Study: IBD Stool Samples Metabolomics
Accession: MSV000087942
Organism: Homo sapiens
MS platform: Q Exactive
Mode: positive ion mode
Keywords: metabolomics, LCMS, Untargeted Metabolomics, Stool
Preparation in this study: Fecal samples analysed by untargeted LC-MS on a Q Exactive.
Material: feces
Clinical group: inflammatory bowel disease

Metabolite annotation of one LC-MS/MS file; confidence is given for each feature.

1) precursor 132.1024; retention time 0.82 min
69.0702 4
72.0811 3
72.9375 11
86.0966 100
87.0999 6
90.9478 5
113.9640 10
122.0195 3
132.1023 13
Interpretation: Likely formula C6H13NO2 ([M+H]+, ion C6H14NO2+). Likely class: Carboxylic acids and derivatives. Estimated probability 0.99.
Peak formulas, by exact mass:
- 69.0702 C5H9+ (loss of CH5NO2)
- 86.0966 C5H12N+ (loss of CH2O2)
- 132.1023 C6H14NO2+ precursor
Possible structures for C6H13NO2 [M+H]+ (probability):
- Leucine, CC(C)CC(N)C(=O)O 0.29
- Isoleucine, CCC(C)C(N)C(=O)O 0.12
- Norleucine, CCCCC(N)C(=O)O 0.05
- none of these 0.54

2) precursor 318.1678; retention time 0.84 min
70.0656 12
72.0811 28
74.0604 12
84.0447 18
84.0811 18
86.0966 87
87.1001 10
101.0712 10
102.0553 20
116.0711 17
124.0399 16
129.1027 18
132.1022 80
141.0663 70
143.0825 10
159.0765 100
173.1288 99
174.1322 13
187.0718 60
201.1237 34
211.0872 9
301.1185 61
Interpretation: Likely formula C13H23N3O6 ([M+H]+, ion C13H24N3O6+). Estimated probability 0.95.
Peak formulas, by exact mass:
- 70.0656 C4H8N+
- 72.0811 C4H10N+
- 74.0604 C3H8NO+
- 84.0447 C4H6NO+
- 84.0811 C5H10N+
- 86.0966 C5H12N+
- 101.0712 C4H9N2O+
- 102.0553 C4H8NO2+
- 116.0711 C5H10NO2+
- 124.0399 C6H6NO2+
- 129.1027 C6H13N2O+
- 132.1022 C6H14NO2+
- 141.0663 C6H9N2O2+
- 143.0825 C6H11N2O2+
- 159.0765 C6H11N2O3+
- 173.1288 C8H17N2O2+
- 187.0718 C7H11N2O4+
- 201.1237 C9H17N2O3+

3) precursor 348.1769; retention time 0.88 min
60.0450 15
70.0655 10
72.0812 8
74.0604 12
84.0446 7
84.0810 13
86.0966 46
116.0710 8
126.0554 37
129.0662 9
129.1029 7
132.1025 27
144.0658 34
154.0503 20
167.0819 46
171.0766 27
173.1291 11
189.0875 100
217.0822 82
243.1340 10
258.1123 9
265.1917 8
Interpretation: Likely formula C14H25N3O7 ([M+H]+, ion C14H26N3O7+). Estimated probability 0.97.
Peak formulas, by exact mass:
- 60.0450 C2H6NO+
- 70.0655 C4H8N+
- 72.0812 C4H10N+
- 74.0604 C3H8NO+
- 84.0446 C4H6NO+
- 84.0810 C5H10N+
- 86.0966 C5H12N+
- 116.0710 C5H10NO2+
- 126.0554 C6H8NO2+
- 129.0662 C5H9N2O2+
- 129.1029 C6H13N2O+
- 132.1025 C6H14NO2+
- 144.0658 C6H10NO3+
- 154.0503 C7H8NO3+
- 167.0819 C8H11N2O2+
- 171.0766 C7H11N2O3+
- 173.1291 C8H17N2O2+
- 189.0875 C7H13N2O4+
- 217.0822 C8H13N2O5+
- 243.1340 C11H19N2O4+

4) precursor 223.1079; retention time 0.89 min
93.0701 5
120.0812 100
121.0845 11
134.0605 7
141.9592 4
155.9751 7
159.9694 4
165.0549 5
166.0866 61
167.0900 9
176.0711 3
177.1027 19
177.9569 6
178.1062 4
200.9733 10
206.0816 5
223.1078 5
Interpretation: C11H14N2O3, [M+H]+: Glycyl-L-phenylalanine or an isomer (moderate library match). NCC(=O)NC(Cc1ccccc1)C(=O)O. Belongs to Organic acids and derivatives > Carboxylic acids and derivatives.
Peak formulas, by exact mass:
- 93.0701 C7H9+
- 120.0812 C8H10N+
- 134.0605 C8H8NO+ (loss of C3H7NO2)
- 165.0549 C9H9O3+ (loss of C2H6N2)
- 166.0866 C9H12NO2+ (loss of C2H3NO)
- 176.0711 C10H10NO2+ (loss of CH5NO)
- 177.1027 C10H13N2O+ (loss of CH2O2)
- 206.0816 C11H12NO3+ (loss of NH3)
- 223.1078 C11H15N2O3+ precursor

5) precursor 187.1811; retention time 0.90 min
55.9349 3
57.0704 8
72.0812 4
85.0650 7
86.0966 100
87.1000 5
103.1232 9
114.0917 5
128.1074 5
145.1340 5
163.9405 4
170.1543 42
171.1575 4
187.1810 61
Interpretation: Likely formula C10H22N2O ([M+H]+, ion C10H23N2O+). Estimated probability 0.97.
Peak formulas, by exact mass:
- 57.0704 C4H9+
- 85.0650 C5H9O+
- 86.0966 C5H12N+
- 103.1232 C5H15N2+ (loss of C5H8O)
- 114.0917 C6H12NO+ (loss of C4H11N)
- 128.1074 C7H14NO+ (loss of C3H9N)
- 145.1340 C7H17N2O+ (loss of C3H6)
- 170.1543 C10H20NO+ (loss of NH3)
- 187.1810 C10H23N2O+ precursor
Possible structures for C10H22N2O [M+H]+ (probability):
- C5:0 Cadaverine, CCCCC(=O)NCCCCCN (in silico) 0.06
- N-(5-aminopentyl)-3-methylbutanamide, CC(C)CC(=O)NCCCCCN (in silico) 0.05
- none of these 0.89

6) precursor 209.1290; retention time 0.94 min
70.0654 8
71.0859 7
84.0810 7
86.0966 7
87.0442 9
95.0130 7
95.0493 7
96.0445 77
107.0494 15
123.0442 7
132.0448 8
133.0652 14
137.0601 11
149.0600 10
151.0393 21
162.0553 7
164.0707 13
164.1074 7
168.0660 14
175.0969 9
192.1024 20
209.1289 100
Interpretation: Ion formula C11H17N2O2+; adduct and structure open. Estimated probability 0.93.
Peak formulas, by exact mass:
- 70.0654 C4H8N+
- 71.0859 C5H11+
- 84.0810 C5H10N+
- 86.0966 C5H12N+
- 87.0442 C4H7O2+
- 95.0130 C5H3O2+
- 95.0493 C6H7O+
- 96.0445 C5H6NO+
- 107.0494 C7H7O+
- 123.0442 C7H7O2+ (loss of C4H10N2)
- 132.0448 C8H6NO+ (loss of C3H11NO)
- 133.0652 C9H9O+ (loss of C2H8N2O)
- 137.0601 C8H9O2+ (loss of C3H8N2)
- 149.0600 C9H9O2+ (loss of C2H8N2)
- 164.0707 C9H10NO2+ (loss of C2H7N)
- 164.1074 C10H14NO+ (loss of CH3NO)
- 192.1024 C11H14NO2+ (loss of NH3)
- 209.1289 C11H17N2O2+ precursor

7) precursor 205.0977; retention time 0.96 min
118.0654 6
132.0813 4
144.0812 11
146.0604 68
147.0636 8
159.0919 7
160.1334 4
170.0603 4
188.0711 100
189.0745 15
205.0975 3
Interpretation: Tryptophan, C11H12N2O2, [M+H]+, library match (level 2). SMILES NC(Cc1c[nH]c2ccccc12)C(=O)O The isomer O=C(O)CNCc1c[nH]c2ccccc12 fits about as well. Belongs to Organoheterocyclic compounds > Indoles and derivatives.
Peak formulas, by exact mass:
- 118.0654 C8H8N+ (loss of C3H5NO2)
- 132.0813 C9H10N+ (loss of C2H3NO2)
- 144.0812 C10H10N+ (loss of CH3NO2)
- 146.0604 C9H8NO+ (loss of C2H5NO)
- 159.0919 C10H11N2+ (loss of CH2O2)
- 170.0603 C11H8NO+ (loss of H2O + NH3)
- 188.0711 C11H10NO2+ (loss of NH3)
- 205.0975 C11H13N2O2+ precursor

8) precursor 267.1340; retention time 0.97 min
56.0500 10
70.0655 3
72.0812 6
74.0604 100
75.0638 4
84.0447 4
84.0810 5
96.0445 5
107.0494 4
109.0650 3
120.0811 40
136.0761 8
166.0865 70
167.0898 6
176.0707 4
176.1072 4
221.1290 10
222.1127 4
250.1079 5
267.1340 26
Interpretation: [M+H]+ of H-Thr-Phe-OH (C13H18N2O4); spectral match. CC(O)C(N)C(=O)NC(Cc1ccccc1)C(=O)O. Class: Organic acids and derivatives / Carboxylic acids and derivatives.
Peak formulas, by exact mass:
- 56.0500 C3H6N+
- 70.0655 C4H8N+
- 72.0812 C4H10N+
- 74.0604 C3H8NO+
- 84.0447 C4H6NO+
- 84.0810 C5H10N+
- 120.0811 C8H10N+ phenylalanine immonium
- 136.0761 C8H10NO+
- 166.0865 C9H12NO2+
- 176.1072 C11H14NO+ (loss of C2H5NO3)
- 221.1290 C12H17N2O2+ (loss of CH2O2)
- 267.1340 C13H19N2O4+ precursor

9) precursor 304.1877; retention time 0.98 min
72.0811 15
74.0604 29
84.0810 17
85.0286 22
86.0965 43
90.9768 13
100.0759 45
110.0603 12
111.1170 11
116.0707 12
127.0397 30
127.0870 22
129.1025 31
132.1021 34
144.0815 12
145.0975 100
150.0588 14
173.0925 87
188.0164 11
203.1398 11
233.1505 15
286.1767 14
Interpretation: Likely formula C13H25N3O5 ([M+H]+, ion C13H26N3O5+). Estimated probability 0.95.
Peak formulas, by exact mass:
- 72.0811 C4H10N+
- 74.0604 C3H8NO+
- 84.0810 C5H10N+
- 85.0286 C4H5O2+
- 86.0965 C5H12N+
- 100.0759 C5H10NO+
- 110.0603 C6H8NO+
- 111.1170 C8H15+
- 116.0707 C5H10NO2+
- 127.0397 C6H7O3+
- 127.0870 C6H11N2O+
- 129.1025 C6H13N2O+
- 132.1021 C6H14NO2+
- 144.0815 C10H10N+
- 145.0975 C6H13N2O2+
- 173.0925 C7H13N2O3+
- 203.1398 C9H19N2O3+
- 233.1505 C10H21N2O4+ (loss of C3H5NO)
- 286.1767 C13H24N3O4+ (loss of H2O)
Possible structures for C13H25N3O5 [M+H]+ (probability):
- Thr-Ala-Ile, CCC(C)C(NC(=O)C(C)NC(=O)C(N)C(C)O)C(=O)O 0.08
- Thr-Ala-Leu, CC(C)CC(NC(=O)C(C)NC(=O)C(N)C(C)O)C(=O)O 0.05
- Ala-Thr-Ile, CCC(C)C(NC(=O)C(NC(=O)C(C)N)C(C)O)C(=O)O 0.03
- none of these 0.84

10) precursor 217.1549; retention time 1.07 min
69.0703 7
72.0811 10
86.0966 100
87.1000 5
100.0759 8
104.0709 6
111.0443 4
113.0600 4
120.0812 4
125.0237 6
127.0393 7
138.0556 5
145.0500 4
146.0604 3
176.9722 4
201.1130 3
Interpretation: Likely formula C10H20N2O3 ([M+H]+, ion C10H21N2O3+). Likely class: Carboxylic acids and derivatives. Estimated probability 0.92.
Peak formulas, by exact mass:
- 69.0703 C5H9+
- 72.0811 C4H10N+
- 86.0966 C5H12N+
- 100.0759 C5H10NO+
- 104.0709 C4H10NO2+
- 111.0443 C6H7O2+
- 113.0600 C6H9O2+

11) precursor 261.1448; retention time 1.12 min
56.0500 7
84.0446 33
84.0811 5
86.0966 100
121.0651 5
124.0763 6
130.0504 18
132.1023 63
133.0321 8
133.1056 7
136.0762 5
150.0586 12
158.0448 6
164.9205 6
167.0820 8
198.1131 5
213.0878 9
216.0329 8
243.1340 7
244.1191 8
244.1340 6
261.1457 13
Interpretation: C11H20N2O5, [M+H]+: gamma-Glutamylleucine or an isomer (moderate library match). CC(C)CC(N=C(O)CCC(N)C(=O)O)C(=O)O. Compound class: Organic acids and derivatives > Carboxylic acids and derivatives.
Peak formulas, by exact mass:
- 56.0500 C3H6N+
- 84.0446 C4H6NO+
- 86.0966 C5H12N+
- 130.0504 C5H8NO3+
- 132.1023 C6H14NO2+
- 198.1131 C10H16NO3+ (loss of CH5NO2)
- 243.1340 C11H19N2O4+ (loss of H2O)
- 244.1191 C11H18NO5+ (loss of NH3)
- 261.1457 C11H21N2O5+ precursor

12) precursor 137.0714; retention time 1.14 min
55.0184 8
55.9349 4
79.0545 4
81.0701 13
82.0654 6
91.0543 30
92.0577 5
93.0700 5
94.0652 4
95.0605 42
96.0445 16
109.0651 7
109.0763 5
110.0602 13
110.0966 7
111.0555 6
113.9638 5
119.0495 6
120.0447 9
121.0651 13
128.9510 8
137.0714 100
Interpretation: Ion formula C7H9N2O+; adduct and structure open. Estimated probability 0.91.
Peak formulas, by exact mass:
- 55.0184 C3H3O+ (loss of C4H6N2)
- 79.0545 C6H7+ (loss of CH2N2O)
- 81.0701 C6H9+ (loss of CN2O)
- 82.0654 C5H8N+ (loss of C2HNO)
- 94.0652 C6H8N+ (loss of HNCO)
- 95.0605 C5H7N2+ (loss of C2H2O)
- 96.0445 C5H6NO+ (loss of C2H3N)
- 109.0763 C6H9N2+ (loss of CO)
- 110.0602 C6H8NO+ (loss of HCN)
- 111.0555 C5H7N2O+ (loss of C2H2)
- 120.0447 C7H6NO+ (loss of NH3)
- 137.0714 C7H9N2O+ precursor
